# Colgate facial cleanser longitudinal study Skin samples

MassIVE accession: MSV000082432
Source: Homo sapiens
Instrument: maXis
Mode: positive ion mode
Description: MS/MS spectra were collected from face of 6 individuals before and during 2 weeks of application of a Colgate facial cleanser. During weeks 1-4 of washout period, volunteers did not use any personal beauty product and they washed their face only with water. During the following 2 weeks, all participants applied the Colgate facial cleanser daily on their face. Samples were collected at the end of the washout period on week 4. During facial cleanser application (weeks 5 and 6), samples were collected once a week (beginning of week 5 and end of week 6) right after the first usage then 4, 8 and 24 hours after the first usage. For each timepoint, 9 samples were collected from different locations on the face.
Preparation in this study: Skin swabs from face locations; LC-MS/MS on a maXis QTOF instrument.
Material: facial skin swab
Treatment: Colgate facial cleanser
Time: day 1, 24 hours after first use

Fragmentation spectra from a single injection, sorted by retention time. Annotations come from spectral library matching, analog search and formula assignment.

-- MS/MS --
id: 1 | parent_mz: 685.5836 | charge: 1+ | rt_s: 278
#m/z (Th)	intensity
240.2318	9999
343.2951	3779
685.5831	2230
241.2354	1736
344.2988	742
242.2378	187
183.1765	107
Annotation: The ion is C38H77N4O6+. Estimated probability 0.97.
Peak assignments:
  240.2318 C15H30NO+
  343.2951 C19H39N2O3+
  685.5831 C38H77N4O6+ (precursor)
Candidates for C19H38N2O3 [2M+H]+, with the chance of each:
  Lauramidopropyl betaine, CCCCCCCCCCCC(=O)NCCC[N+](C)(C)CC(=O)[O-] (30%)
  something else (70%)

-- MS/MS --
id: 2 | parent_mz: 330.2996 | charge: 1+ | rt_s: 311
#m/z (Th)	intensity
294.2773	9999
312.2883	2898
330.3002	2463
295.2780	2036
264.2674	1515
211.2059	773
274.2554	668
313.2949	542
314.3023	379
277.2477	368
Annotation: Likely formula C19H39NO3 ([M+H]+, ion C19H40NO3+). Estimated probability 0.94.
Peak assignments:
  211.2059 C14H27O+
  264.2674 C18H34N+ loss of CH6O3
  294.2773 C19H36NO+ loss of 2 H2O
  312.2883 C19H38NO2+ loss of H2O
  330.3002 C19H40NO3+ (precursor)

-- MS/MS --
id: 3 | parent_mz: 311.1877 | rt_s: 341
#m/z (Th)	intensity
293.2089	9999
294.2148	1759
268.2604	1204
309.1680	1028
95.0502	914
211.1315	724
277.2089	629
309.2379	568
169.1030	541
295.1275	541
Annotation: Unknown.

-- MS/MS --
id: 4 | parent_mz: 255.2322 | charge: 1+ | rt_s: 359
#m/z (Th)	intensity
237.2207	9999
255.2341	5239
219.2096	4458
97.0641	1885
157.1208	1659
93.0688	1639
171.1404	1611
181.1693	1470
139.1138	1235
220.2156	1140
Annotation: The ion is C16H31O2+. Estimated probability 0.99.
Peak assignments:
  93.0688 C7H9+
  97.0641 C6H9O+
  219.2096 C16H27+ loss of 2 H2O
  237.2207 C16H29O+ loss of H2O
  255.2341 C16H31O2+ (precursor)
Candidates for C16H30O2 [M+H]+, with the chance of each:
  5-hexadecanolide, CCCCCCCCCCCC1CCCC(=O)O1 (20%)
  5-Dodecyldihydro-2(3H)-furanone, CCCCCCCCCCCCC1CCC(=O)O1 (4%)
  something else (76%)

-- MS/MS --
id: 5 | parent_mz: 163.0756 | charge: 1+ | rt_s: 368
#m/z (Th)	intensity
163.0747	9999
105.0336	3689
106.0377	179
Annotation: The ion is C10H11O2+. Possibly formed in the source. Estimated probability 1.00.
Peak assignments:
  105.0336 C7H5O+ loss of C3H6O
  163.0747 C10H11O2+ (precursor)

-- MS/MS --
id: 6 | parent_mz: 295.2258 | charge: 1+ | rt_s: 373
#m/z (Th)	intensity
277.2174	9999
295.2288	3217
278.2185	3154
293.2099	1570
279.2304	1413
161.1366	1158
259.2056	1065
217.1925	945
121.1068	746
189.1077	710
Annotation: The ion is C18H31O3+. Estimated probability 1.00.
Peak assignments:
  259.2056 C18H27O+ loss of 2 H2O
  277.2174 C18H29O2+ loss of H2O
  295.2288 C18H31O3+ (precursor)

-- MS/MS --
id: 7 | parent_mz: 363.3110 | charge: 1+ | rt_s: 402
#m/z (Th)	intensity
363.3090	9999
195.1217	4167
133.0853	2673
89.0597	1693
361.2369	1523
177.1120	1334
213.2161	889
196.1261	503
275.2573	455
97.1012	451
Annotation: Level 3: C20H42O5 | [M+H]+ | 3,6,9,12-Tetraoxatetracosan-1-ol or isomer | CCCCCCCCCCCCOCCOCCOCCOCCO Chain, branch and double-bond positions are not determined.
Peak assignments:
  195.1217 C8H19O5+
  275.2573 C16H35O3+ loss of C4H8O2
  363.3090 C20H43O5+ (precursor)

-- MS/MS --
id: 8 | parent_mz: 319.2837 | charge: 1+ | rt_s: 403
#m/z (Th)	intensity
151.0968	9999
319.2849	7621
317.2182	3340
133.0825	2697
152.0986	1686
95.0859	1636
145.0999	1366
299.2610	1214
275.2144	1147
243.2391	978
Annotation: Likely formula C18H38O4 ([M+H]+, ion C18H39O4+). Estimated probability 0.95.
Peak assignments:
  95.0859 C7H11+
  151.0968 C6H15O4+
  319.2849 C18H39O4+ (precursor)
Candidates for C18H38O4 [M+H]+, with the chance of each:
  Triethylene Glycol Monododecyl Ether, CCCCCCCCCCCCOCCOCCOCCO (18%)
  Tergitol TMN-6, CC(C)CC(C)CC(CC(C)C)OCCOCCOCCO (3%)
  something else (79%)

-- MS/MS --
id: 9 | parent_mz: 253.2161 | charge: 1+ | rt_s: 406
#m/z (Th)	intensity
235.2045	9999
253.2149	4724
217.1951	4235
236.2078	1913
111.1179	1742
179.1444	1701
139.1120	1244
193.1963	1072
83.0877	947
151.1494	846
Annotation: The ion is C16H29O2+. Estimated probability 0.99.
Peak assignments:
  111.1179 C8H15+
  139.1120 C9H15O+
  151.1494 C11H19+
  179.1444 C12H19O+ loss of C4H10O
  193.1963 C14H25+ loss of C2H4O2
  217.1951 C16H25+ loss of 2 H2O
  235.2045 C16H27O+ loss of H2O
  253.2149 C16H29O2+ (precursor)

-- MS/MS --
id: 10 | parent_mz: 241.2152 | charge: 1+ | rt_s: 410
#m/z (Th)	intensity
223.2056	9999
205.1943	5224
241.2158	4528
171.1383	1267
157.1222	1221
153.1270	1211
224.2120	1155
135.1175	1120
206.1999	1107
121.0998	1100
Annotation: Likely formula C15H28O2 ([M+H]+, ion C15H29O2+). Estimated probability 0.93.
Peak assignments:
  153.1270 C10H17O+ loss of C5H12O
  157.1222 C9H17O2+ loss of C6H12
  171.1383 C10H19O2+ loss of C5H10
  205.1943 C15H25+ loss of 2 H2O
  223.2056 C15H27O+ loss of H2O
  241.2158 C15H29O2+ (precursor)

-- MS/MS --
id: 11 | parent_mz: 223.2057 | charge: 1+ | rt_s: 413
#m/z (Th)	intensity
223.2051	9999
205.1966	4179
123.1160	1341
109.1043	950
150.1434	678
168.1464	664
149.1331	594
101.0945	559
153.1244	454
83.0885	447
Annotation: Likely formula C15H26O ([M+H]+, ion C15H27O+). Estimated probability 0.93.
Peak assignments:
  123.1160 C9H15+
  149.1331 C11H17+ loss of C4H10O
  205.1966 C15H25+ loss of H2O
  223.2051 C15H27O+ (precursor)
Candidates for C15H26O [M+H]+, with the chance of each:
  Guaiol(-), CC1CCC(C(C)(C)O)CC2=C1CCC2C (43%)
  CC1CCC2(C)CC23C(O)CC(C)(C)CC13 (5%)
  Junicedranol, CC1(C)CCCC2(C)C3(C)CCC12CC3O (5%)
  something else (47%)

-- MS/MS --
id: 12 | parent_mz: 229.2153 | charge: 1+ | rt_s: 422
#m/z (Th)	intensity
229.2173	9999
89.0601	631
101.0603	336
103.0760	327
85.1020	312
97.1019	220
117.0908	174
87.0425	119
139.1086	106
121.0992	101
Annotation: The ion is C14H29O2+. Class: Fatty Acyls. Estimated probability 1.00.
Peak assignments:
  85.1020 C6H13+
  97.1019 C7H13+
  101.0603 C5H9O2+
  103.0760 C5H11O2+
  117.0908 C6H13O2+
  229.2173 C14H29O2+ (precursor)

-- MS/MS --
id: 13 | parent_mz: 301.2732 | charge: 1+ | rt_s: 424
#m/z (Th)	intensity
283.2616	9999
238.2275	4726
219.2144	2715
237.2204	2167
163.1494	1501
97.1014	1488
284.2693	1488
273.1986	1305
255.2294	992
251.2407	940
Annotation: The ion is C18H37O3+. Estimated probability 0.98.
Peak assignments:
  97.1014 C7H13+
  163.1494 C12H19+
  237.2204 C16H29O+ loss of C2H8O2
  283.2616 C18H35O2+ loss of H2O
Candidates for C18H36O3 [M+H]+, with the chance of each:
  2-hydroxyoctadecanoate, CCCCCCCCCCCCCCCCC(O)C(=O)O (10%)
  something else (90%)

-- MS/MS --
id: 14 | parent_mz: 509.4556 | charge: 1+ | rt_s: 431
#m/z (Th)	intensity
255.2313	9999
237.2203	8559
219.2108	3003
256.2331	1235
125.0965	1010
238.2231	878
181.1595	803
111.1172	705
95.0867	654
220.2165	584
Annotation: The ion is C32H61O4+. Estimated probability 1.00.
Peak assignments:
  95.0867 C7H11+
  111.1172 C8H15+
  125.0965 C8H13O+
  181.1595 C12H21O+
  219.2108 C16H27+
  237.2203 C16H29O+
  255.2313 C16H31O2+

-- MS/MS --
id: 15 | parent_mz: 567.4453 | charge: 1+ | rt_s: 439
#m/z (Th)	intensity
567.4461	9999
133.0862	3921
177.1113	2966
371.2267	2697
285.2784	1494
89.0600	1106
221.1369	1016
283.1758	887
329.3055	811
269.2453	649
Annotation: Likely formula C30H62O9 ([M+H]+, ion C30H63O9+). Class: Organooxygen compounds. Estimated probability 0.93.
Peak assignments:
  89.0600 C4H9O2+
  133.0862 C6H13O3+
  177.1113 C8H17O4+
  283.1758 C12H27O7+
  285.2784 C18H37O2+
  329.3055 C20H41O3+
  371.2267 C16H35O9+
  567.4461 C30H63O9+ (precursor)
Candidates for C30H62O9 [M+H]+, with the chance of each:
  CCCCCCCCCCCCCCOCCOCCOCCOCCOCCOCCOCCOCCO (49%)
  something else (51%)

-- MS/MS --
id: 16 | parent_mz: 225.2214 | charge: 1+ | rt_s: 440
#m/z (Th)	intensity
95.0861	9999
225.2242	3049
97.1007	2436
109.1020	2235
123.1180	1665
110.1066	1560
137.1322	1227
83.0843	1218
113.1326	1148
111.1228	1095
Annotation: The ion is C15H29O+. Estimated probability 1.00.
Peak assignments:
  95.0861 C7H11+
  97.1007 C7H13+
  109.1020 C8H13+
  113.1326 C8H17+
  123.1180 C9H15+
  137.1322 C10H17+ loss of C5H12O
  225.2242 C15H29O+ (precursor)

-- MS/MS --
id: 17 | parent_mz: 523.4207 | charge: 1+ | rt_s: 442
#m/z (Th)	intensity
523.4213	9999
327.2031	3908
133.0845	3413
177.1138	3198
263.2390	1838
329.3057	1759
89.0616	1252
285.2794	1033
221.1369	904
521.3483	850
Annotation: Likely formula C28H58O8 ([M+H]+, ion C28H59O8+). Class: Organooxygen compounds. Estimated probability 0.91.
Peak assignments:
  263.2390 C18H31O+
  285.2794 C18H37O2+
  327.2031 C14H31O8+
  329.3057 C20H41O3+
  523.4213 C28H59O8+ (precursor)
Candidates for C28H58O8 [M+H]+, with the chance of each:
  CCCCCCCCCCCCCCOCCOCCOCCOCCOCCOCCOCCO (45%)
  something else (55%)

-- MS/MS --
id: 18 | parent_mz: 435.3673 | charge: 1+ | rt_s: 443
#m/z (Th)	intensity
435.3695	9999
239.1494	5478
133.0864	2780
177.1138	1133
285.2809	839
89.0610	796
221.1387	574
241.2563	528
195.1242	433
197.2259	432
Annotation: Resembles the [M+H]+ spectrum of Laureth-5 (CCCCCCCCCCCCOCCOCCOCCOCCOCCO, m/z 407.3367); the precursor differs by +C2H4. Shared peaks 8, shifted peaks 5. That gives C24H50O6 ([M+H]+). Treat the relationship as a lead only.
Peak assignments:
  195.1242 C8H19O5+
  197.2259 C14H29+
  239.1494 C10H23O6+
  435.3695 C24H51O6+ (precursor)

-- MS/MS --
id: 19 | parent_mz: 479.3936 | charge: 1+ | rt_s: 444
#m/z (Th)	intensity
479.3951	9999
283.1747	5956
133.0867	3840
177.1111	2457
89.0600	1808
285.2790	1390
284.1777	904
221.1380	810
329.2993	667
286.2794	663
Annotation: Likely formula C26H54O7 ([M+H]+, ion C26H55O7+). Class: Organooxygen compounds. Estimated probability 0.96.
Peak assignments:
  283.1747 C12H27O7+
  285.2790 C18H37O2+
  479.3951 C26H55O7+ (precursor)
Candidates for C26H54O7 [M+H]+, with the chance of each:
  3,6,9,12,15,18-Hexaoxadotriacontan-1-ol, CCCCCCCCCCCCCCOCCOCCOCCOCCOCCOCCO (47%)
  something else (53%)

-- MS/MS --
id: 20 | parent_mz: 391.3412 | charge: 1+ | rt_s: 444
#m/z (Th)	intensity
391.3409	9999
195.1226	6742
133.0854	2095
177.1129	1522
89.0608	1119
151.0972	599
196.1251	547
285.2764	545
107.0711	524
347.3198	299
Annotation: Likely formula C22H46O5 ([M+H]+, ion C22H47O5+). Class: Organooxygen compounds. Estimated probability 0.97.
Peak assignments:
  107.0711 C4H11O3+
  151.0972 C6H15O4+
  195.1226 C8H19O5+
  391.3409 C22H47O5+ (precursor)
Candidates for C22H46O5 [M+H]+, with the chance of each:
  2-[2-[2-(2-tetradecoxyethoxy)ethoxy]ethoxy]ethanol, CCCCCCCCCCCCCCOCCOCCOCCOCCO (48%)
  something else (52%)
